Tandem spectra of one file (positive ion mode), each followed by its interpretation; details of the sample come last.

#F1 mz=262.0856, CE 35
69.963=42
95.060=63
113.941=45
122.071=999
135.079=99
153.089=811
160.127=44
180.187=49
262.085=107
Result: Precursor ion composition C9H16N3O4S+; no structure assigned. Retention time: 9.4 min.

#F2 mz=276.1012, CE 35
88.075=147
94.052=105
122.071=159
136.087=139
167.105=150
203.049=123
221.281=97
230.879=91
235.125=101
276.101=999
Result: Precursor ion composition C10H18N3O4S+; no structure assigned. Retention time: 9.4 min.

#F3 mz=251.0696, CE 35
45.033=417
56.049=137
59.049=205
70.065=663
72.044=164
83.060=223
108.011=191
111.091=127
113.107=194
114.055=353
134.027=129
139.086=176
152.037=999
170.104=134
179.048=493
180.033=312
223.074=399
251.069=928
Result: Composition C8H15N2O5S+; not identified further. Estimated probability 0.95. Retention time: 9.4 min.

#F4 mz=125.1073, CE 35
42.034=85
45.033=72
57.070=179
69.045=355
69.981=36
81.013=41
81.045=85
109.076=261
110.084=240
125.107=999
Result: Composition C7H13N2+; not identified further. Likely class: Azoles. Estimated probability 1.00. Retention time: 9.4 min.

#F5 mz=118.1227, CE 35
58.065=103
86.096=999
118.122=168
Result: Composition C6H16NO+; not identified further. Estimated probability 1.00. Retention time: 9.4 min.

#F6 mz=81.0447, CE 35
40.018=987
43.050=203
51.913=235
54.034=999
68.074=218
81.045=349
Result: Composition C4H5N2+; not identified further. Estimated probability 1.00. Retention time: 9.4 min.

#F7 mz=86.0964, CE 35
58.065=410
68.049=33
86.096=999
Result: Composition C5H12N+; not identified further. Estimated probability 1.00. Retention time: 9.4 min.

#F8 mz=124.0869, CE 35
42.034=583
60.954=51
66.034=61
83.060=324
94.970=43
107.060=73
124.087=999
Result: Composition C6H10N3+; not identified further. Estimated probability 1.00. Retention time: 9.4 min.

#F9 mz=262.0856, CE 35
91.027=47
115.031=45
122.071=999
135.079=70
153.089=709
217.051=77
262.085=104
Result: Level 4: C9H15N3O4S | [M+H]+. Retention time: 9.4 min.

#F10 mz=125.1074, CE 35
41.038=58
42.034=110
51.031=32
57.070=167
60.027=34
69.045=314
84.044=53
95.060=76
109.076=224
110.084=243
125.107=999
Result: Composition C7H13N2+; not identified further. Likely class: Azoles. Estimated probability 1.00. Retention time: 9.5 min.

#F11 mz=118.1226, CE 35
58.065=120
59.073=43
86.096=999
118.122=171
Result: Composition C6H16NO+; not identified further. Estimated probability 1.00. Retention time: 9.5 min.

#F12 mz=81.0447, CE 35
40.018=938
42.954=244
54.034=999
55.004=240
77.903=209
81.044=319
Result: Composition C4H5N2+; not identified further. Estimated probability 1.00. Retention time: 9.5 min.

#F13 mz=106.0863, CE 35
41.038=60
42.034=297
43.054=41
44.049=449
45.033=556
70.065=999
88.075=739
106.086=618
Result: C4H11NO2, seen as [M+H]+. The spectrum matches Diethanolamine, OCCNCCO (MSI level 2). Belongs to Organonitrogen compounds. Retention time: 9.5 min.

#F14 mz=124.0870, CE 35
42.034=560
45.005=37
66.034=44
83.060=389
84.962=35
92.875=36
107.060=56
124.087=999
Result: Composition C6H10N3+; not identified further. Estimated probability 0.98. Retention time: 9.5 min.

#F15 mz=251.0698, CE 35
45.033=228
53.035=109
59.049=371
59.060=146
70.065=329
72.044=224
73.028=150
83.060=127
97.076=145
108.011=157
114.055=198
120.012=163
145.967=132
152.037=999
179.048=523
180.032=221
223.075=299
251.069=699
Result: Composition C8H15N2O5S+; not identified further. Estimated probability 0.95. Retention time: 9.5 min.

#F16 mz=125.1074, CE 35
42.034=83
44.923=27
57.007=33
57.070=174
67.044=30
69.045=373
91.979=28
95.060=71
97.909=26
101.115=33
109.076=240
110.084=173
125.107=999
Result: Composition C7H13N2+; not identified further. Likely class: Azoles. Estimated probability 1.00. Retention time: 9.5 min.

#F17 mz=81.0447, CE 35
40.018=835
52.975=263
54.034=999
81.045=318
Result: Composition C4H5N2+; not identified further. Estimated probability 0.99. Retention time: 9.6 min.

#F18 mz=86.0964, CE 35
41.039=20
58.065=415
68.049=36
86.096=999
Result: Composition C5H12N+; not identified further. Estimated probability 1.00. Retention time: 9.6 min.

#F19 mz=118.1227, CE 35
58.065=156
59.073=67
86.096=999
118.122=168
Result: Composition C6H16NO+; not identified further. Estimated probability 1.00. Retention time: 9.6 min.

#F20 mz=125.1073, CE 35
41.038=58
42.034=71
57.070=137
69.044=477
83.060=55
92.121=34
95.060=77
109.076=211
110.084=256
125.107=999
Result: Composition C7H13N2+; not identified further. Likely class: Azoles. Estimated probability 1.00. Retention time: 9.6 min.

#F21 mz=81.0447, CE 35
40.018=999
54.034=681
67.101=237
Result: Composition C4H5N2+; not identified further. Estimated probability 0.99. Retention time: 9.6 min.

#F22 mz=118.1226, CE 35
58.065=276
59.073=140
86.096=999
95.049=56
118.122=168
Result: Composition C6H16NO+; not identified further. Estimated probability 1.00. Retention time: 9.7 min.

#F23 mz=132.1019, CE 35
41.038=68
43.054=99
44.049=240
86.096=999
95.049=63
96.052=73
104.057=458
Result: Likely formula C6H13NO2 ([M+H]+, ion C6H14NO2+). Likely class: Carboxylic acids and derivatives. Estimated probability 0.97. Retention time: 9.7 min.
Structure candidates for C6H13NO2 [M+H]+, most likely first: Leucine, CC(C)CC(N)C(=O)O, p=43%; Isoleucine, CCC(C)C(N)C(=O)O, p=9%; not listed, p=48%

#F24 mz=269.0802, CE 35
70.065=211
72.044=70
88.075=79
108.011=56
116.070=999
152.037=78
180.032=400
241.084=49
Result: Likely formula C8H16N2O6S ([M+H]+, ion C8H17N2O6S+). Estimated probability 0.94. Retention time: 9.7 min.
Structure candidates for C8H16N2O6S [M+H]+, most likely first: O=CN(CCO)CCN(C=O)CCS(=O)(=O)O, p=46%; not listed, p=54%

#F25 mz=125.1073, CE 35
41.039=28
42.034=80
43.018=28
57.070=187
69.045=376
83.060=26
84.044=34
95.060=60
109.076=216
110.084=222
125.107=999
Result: Composition C7H13N2+; not identified further. Likely class: Azoles. Estimated probability 1.00. Retention time: 9.7 min.

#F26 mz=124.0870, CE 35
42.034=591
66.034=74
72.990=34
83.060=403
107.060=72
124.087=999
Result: Composition C6H10N3+; not identified further. Estimated probability 1.00. Retention time: 9.7 min.

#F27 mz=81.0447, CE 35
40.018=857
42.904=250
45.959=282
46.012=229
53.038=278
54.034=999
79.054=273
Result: Composition C4H5N2+; not identified further. Estimated probability 1.00. Retention time: 9.7 min.

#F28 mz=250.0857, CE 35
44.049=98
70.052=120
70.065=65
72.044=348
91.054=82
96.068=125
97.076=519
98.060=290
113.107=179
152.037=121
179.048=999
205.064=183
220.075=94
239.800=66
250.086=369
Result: Ion C8H16N3O4S+; neutral C8H15N3O4S, RDBE 3; structure open. Retention time: 9.8 min.

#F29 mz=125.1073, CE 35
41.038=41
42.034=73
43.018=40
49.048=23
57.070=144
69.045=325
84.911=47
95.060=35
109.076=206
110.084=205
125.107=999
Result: Composition C7H13N2+; not identified further. Likely class: Azoles. Estimated probability 1.00. Retention time: 9.8 min.

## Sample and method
Organism or sample type: Homo sapiens
Acquired on: Thermo Orbitrap Fusion Lumos Tribrid
Study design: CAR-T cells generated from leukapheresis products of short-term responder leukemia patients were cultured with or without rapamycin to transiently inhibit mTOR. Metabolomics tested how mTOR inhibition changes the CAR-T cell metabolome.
Material: CAR-T cells
Method: HILIC positive mode
Health: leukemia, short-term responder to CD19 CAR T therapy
Treatment: untreated control
Run details: outcome: Short term responders
Project: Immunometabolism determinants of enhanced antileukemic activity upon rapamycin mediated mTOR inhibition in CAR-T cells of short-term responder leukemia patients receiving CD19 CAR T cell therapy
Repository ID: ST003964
